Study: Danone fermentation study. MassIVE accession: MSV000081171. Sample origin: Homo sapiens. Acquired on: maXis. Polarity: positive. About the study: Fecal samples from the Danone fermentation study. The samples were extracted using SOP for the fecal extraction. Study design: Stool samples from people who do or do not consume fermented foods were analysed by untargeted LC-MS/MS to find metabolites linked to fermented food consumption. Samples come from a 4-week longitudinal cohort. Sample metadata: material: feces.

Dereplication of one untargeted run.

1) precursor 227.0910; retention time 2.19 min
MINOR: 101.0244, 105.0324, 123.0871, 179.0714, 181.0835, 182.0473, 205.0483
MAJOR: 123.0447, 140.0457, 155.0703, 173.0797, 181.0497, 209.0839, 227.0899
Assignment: Likely formula C11H14O5 ([M+H]+, ion C11H15O5+). Estimated probability 0.94.
Structure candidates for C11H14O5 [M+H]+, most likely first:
COc1cc(C(=O)CCO)cc(OC)c1O, p=0.33
3-hydroxy-1-(2-hydroxy-4,5-dimethoxyphenyl)propan-1-one, COc1cc(O)c(C(=O)CCO)cc1OC, p=0.15
3-hydroxy-1-(3-hydroxy-4,5-dimethoxyphenyl)propan-1-one, COc1cc(C(=O)CCO)cc(O)c1OC, p=0.06
3-hydroxy-1-(2-hydroxy-4,6-dimethoxyphenyl)propan-1-one, COc1cc(O)c(C(=O)CCO)c(OC)c1, p=0.03
other, p=0.43
Assigned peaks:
227.0899: C11H15O5+ (precursor)
181.0497: C9H9O4+
173.0797: C8H13O4+
155.0703: C8H11O3+
140.0457: C7H8O3+•
123.0447: C7H7O2+
105.0324: C7H5O+

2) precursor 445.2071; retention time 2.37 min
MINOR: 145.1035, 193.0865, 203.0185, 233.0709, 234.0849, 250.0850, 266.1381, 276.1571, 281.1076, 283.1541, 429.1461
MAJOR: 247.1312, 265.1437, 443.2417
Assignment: Composition C21H33O10+; not identified further. Estimated probability 0.93.
Structure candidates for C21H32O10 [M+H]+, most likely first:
dihydrophaseic acid 4-O-glucoside, CC(C=CC1(O)C2(C)COC1(C)CC(OC1OC(CO)C(O)C(O)C1O)C2)=CC(=O)O, p=0.19
other, p=0.81
Assigned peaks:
283.1541: C15H23O5+
265.1437: C15H21O4+
247.1312: C15H19O3+
203.0185: C7H7O7+

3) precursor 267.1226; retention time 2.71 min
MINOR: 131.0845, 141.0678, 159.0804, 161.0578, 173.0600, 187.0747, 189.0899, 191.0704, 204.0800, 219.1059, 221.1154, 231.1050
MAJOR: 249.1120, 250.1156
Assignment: Likely formula C14H18O5 ([M+H]+, ion C14H19O5+). Estimated probability 0.91.
Assigned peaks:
249.1120: C14H17O4+
189.0899: C12H13O2+
187.0747: C12H11O2+
159.0804: C11H11O+

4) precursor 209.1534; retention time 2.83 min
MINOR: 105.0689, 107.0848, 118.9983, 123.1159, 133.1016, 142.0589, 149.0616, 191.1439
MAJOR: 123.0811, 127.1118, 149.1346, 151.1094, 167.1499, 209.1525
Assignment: Composition C13H21O2+; not identified further. Estimated probability 0.99.
Structure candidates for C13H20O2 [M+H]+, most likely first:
CC(=O)C=CC12OC1(C)CCCC2(C)C, p=0.33
hydroxy-beta-ionone, CC(=O)C=CC1=C(C)CC(O)CC1(C)C, p=0.07
CC(=O)CC=C1C2(C)CCC(O2)C1(C)C (in silico), p=0.03
other, p=0.57
Assigned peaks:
209.1525: C13H21O2+ (precursor)
133.1016: C10H13+
127.1118: C8H15O+
123.1159: C9H15+
123.0811: C8H11O+
107.0848: C8H11+
105.0689: C8H9+

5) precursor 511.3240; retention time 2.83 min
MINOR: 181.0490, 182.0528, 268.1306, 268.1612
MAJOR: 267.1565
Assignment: Composition C26H48NaO8+; not identified further. Estimated probability 0.98.
Assigned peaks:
267.1565: C13H24NaO4+
181.0490: C9H9O4+

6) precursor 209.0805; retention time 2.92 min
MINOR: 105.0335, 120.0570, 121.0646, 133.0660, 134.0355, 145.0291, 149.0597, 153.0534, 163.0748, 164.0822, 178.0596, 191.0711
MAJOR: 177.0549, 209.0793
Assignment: Composition C11H13O4+; not identified further. Estimated probability 1.00.
Structure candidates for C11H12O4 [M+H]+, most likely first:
Sinapaldehyde, COc1cc(C=CC=O)cc(OC)c1O, p=0.21
other, p=0.79
Assigned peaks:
209.0793: C11H13O4+ (precursor)
177.0549: C10H9O3+
164.0822: C10H12O2+•
163.0748: C10H11O2+
153.0534: C8H9O3+
149.0597: C9H9O2+
134.0355: C8H6O2+•
121.0646: C8H9O+
120.0570: C8H8O+•
105.0335: C7H5O+

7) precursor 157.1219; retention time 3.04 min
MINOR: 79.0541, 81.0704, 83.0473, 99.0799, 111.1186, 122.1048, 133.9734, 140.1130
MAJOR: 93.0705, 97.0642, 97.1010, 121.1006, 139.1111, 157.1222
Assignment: Likely formula C9H16O2 ([M+H]+, ion C9H17O2+). Estimated probability 0.97.
Structure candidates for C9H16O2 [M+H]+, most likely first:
Delta-nonalactone, CCCCC1CCCC(=O)O1, p=0.25
-Nonanolactone, CCCCCC1CCC(=O)O1, p=0.07
3-Methyl-4-octanolide, CCCCC1OC(=O)CC1C, p=0.06
other, p=0.62
Assigned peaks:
157.1222: C9H17O2+ (precursor)
139.1111: C9H15O+
121.1006: C9H13+
99.0799: C6H11O+
97.1010: C7H13+
97.0642: C6H9O+
93.0705: C7H9+
81.0704: C6H9+
79.0541: C6H7+

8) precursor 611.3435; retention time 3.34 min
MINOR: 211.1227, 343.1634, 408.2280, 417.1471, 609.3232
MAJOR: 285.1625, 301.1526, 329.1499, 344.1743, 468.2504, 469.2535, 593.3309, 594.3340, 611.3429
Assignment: Likely formula C33H46N4O7 ([M+H]+, ion C33H47N4O7+). Estimated probability 0.93.
Structure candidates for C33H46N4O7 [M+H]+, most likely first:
CCC1C(C=C2NC(Cc3[nH]c(CC4NC(=O)C(C(C)O)=C4C)c(C)c3CCC(=O)O)=C(CCC(=O)O)C2C)NC(=O)C1C, p=0.06
CC=C1C(O)NC(Cc2[nH]c(C=c3[nH]c(=C(O)C4NC(=O)C(C)C4CC)c(C)c3CCC(=O)O)c(CCC(=O)O)c2C)C1C, p=0.06
other, p=0.88
Assigned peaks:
611.3429: C33H47N4O7+ (precursor)
593.3309: C33H45N4O6+
408.2280: C24H30N3O3+
344.1743: C22H22N3O+
343.1634: C19H23N2O4+
329.1499: C18H21N2O4+
301.1526: C14H23NO6+•
285.1625: C22H21+
211.1227: C14H15N2+

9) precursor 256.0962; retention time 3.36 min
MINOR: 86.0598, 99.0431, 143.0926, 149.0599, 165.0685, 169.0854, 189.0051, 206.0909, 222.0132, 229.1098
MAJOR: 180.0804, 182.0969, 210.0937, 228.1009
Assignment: Composition C15H14NO3+; not identified further. Estimated probability 0.93.
Assigned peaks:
228.1009: C14H14NO2+
182.0969: C13H12N+
180.0804: C13H10N+
149.0599: C9H9O2+
99.0431: C5H7O2+
86.0598: C4H8NO+

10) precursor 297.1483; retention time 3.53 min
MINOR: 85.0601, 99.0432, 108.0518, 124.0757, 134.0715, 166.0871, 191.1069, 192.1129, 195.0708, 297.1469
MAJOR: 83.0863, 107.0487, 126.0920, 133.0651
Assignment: Composition C19H21O3+; not identified further. Estimated probability 1.00.
Assigned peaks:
297.1469: C19H21O3+ (precursor)
191.1069: C12H15O2+
133.0651: C9H9O+
107.0487: C7H7O+
99.0432: C5H7O2+
83.0863: C6H11+

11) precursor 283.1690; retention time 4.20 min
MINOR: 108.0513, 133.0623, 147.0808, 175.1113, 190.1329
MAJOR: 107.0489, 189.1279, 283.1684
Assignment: Composition C19H23O2+; not identified further. Estimated probability 1.00.
Structure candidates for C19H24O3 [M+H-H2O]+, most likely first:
Centrolobol, Oc1ccc(CCCCC(O)CCc2ccc(O)cc2)cc1, p=0.10
other, p=0.90
Assigned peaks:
283.1684: C19H23O2+ (precursor)
189.1279: C13H17O+
147.0808: C10H11O+
107.0489: C7H7O+

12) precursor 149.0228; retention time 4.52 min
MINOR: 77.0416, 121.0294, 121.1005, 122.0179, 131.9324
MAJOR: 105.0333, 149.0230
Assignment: Composition C8H5O3+; not identified further. Estimated probability 0.99.
Assigned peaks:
149.0230: C8H5O3+ (precursor)
105.0333: C7H5O+

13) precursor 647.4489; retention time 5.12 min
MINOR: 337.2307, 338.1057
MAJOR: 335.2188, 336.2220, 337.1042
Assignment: Composition C36H64NaO8+; not identified further. Estimated probability 0.98.
Assigned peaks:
335.2188: C18H32NaO4+

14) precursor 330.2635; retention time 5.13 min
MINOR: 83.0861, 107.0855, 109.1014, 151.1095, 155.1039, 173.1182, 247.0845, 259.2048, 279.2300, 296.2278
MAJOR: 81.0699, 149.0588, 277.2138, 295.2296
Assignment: Composition C18H36NO4+; not identified further. Estimated probability 0.98.
Assigned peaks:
259.2048: C18H27O+
149.0588: C9H9O2+
109.1014: C8H13+
107.0855: C8H11+
83.0861: C6H11+
81.0699: C6H9+

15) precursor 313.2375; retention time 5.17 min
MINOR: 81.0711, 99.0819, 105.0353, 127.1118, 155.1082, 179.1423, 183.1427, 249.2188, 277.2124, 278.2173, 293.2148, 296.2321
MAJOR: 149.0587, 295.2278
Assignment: Composition C18H33O4+; not identified further. Another ion of the same compound would help confirm this. Estimated probability 0.97.
Assigned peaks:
179.1423: C12H19O+
149.0587: C9H9O2+
127.1118: C8H15O+

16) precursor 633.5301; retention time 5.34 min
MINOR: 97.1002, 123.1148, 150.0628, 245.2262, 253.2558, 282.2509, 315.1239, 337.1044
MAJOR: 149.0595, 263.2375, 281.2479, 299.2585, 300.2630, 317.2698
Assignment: Composition C36H73O8+; not identified further. Estimated probability 0.99.
Assigned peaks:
299.2585: C18H35O3+
281.2479: C18H33O2+
263.2375: C18H31O+
245.2262: C18H29+
149.0595: C9H9O2+
97.1002: C7H13+

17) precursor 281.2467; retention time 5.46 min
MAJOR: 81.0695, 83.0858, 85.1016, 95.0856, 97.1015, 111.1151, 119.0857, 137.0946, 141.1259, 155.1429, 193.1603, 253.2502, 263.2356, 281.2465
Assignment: Composition C18H33O2+; not identified further. Estimated probability 1.00.
Assigned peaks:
281.2465: C18H33O2+ (precursor)
263.2356: C18H31O+
155.1429: C10H19O+
119.0857: C9H11+
97.1015: C7H13+
95.0856: C7H11+
85.1016: C6H13+
83.0858: C6H11+
81.0695: C6H9+

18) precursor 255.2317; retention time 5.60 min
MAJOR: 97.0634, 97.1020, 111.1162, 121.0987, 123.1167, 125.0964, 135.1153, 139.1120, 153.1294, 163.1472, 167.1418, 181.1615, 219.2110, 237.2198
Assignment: Composition C16H31O2+; not identified further. Estimated probability 1.00.
Assigned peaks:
237.2198: C16H29O+
219.2110: C16H27+
167.1418: C11H19O+
139.1120: C9H15O+
125.0964: C8H13O+
123.1167: C9H15+
111.1162: C8H15+
97.1020: C7H13+

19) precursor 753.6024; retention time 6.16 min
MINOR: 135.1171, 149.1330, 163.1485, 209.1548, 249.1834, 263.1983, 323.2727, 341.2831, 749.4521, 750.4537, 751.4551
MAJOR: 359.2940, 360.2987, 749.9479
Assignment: Composition C48H81O6+; not identified further. Class: Steroids and steroid derivatives. Estimated probability 1.00.
Assigned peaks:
359.2940: C24H39O2+
341.2831: C24H37O+
323.2727: C24H35+
249.1834: C16H25O2+
163.1485: C12H19+
149.1330: C11H17+
135.1171: C10H15+

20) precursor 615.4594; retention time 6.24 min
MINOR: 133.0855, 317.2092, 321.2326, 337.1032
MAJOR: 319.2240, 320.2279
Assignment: Composition C36H64NaO6+; not identified further. Estimated probability 0.96.
Assigned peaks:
319.2240: C18H32NaO3+

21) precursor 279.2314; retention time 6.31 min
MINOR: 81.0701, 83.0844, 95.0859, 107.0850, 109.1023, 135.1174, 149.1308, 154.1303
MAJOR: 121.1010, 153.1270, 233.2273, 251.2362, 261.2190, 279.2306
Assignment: Composition C18H31O2+; not identified further. Estimated probability 1.00.
Assigned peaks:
279.2306: C18H31O2+ (precursor)
251.2362: C17H31O+
153.1270: C10H17O+
135.1174: C10H15+
121.1010: C9H13+
107.0850: C8H11+
95.0859: C7H11+
81.0701: C6H9+

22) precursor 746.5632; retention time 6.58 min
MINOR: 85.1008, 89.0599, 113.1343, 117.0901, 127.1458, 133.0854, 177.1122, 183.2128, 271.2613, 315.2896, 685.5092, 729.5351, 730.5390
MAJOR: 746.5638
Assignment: Likely formula C37H76O13 ([M+NH4]+, ion C37H80NO13+). Class: Organooxygen compounds. Estimated probability 0.94.
Structure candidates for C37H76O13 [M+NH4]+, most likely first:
CCCCCCCCCCCCCOCCOCCOCCOCCOCCOCCOCCOCCOCCOCCOCCOCCO, p=0.34
CC(C)CCCCCCCCCCOCCOCCOCCOCCOCCOCCOCCOCCOCCOCCOCCOCCO, p=0.06
other, p=0.60
Assigned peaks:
746.5638: C37H80NO13+ (precursor)
729.5351: C37H77O13+
685.5092: C35H73O12+
315.2896: C19H39O3+
177.1122: C8H17O4+
133.0854: C6H13O3+
117.0901: C6H13O2+
89.0599: C4H9O2+
85.1008: C6H13+

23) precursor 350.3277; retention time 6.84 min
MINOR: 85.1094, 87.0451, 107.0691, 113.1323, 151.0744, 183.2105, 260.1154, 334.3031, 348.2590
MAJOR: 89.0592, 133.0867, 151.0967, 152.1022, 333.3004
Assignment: Likely formula C19H40O4 ([M+NH4]+, ion C19H44NO4+). Class: Organooxygen compounds. Estimated probability 0.95.
Structure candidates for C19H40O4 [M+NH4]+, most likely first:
2-[2-(2-tridecoxyethoxy)ethoxy]ethanol, CCCCCCCCCCCCCOCCOCCOCCO, p=0.50
other, p=0.50
Assigned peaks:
333.3004: C19H41O4+
183.2105: C13H27+
151.0967: C6H15O4+
113.1323: C8H17+

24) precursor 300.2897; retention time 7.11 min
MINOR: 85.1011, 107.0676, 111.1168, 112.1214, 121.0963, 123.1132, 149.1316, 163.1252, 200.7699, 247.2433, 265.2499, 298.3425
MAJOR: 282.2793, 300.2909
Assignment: Composition C18H38NO2+; not identified further. Estimated probability 1.00.
Assigned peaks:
300.2909: C18H38NO2+ (precursor)
282.2793: C18H36NO+
149.1316: C11H17+
111.1168: C8H15+
85.1011: C6H13+

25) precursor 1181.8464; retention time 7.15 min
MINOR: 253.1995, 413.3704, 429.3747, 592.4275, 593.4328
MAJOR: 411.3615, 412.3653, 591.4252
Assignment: Composition C70H117O14+; not identified further. Estimated probability 0.92.
Structure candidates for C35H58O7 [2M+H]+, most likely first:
CCC(CCC(C)C1CCC2C3C(=O)C=C4CC(OC5OC(CO)C(O)C(O)C5O)CCC4(C)C3CCC12C)C(C)C, p=0.30
other, p=0.70
Assigned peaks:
411.3615: C29H47O+

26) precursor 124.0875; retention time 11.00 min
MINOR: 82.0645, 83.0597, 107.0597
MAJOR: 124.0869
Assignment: Composition C6H10N3+; not identified further. Estimated probability 1.00.
Assigned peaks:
124.0869: C6H10N3+ (precursor)
107.0597: C6H7N2+
83.0597: C4H7N2+
82.0645: C5H8N+
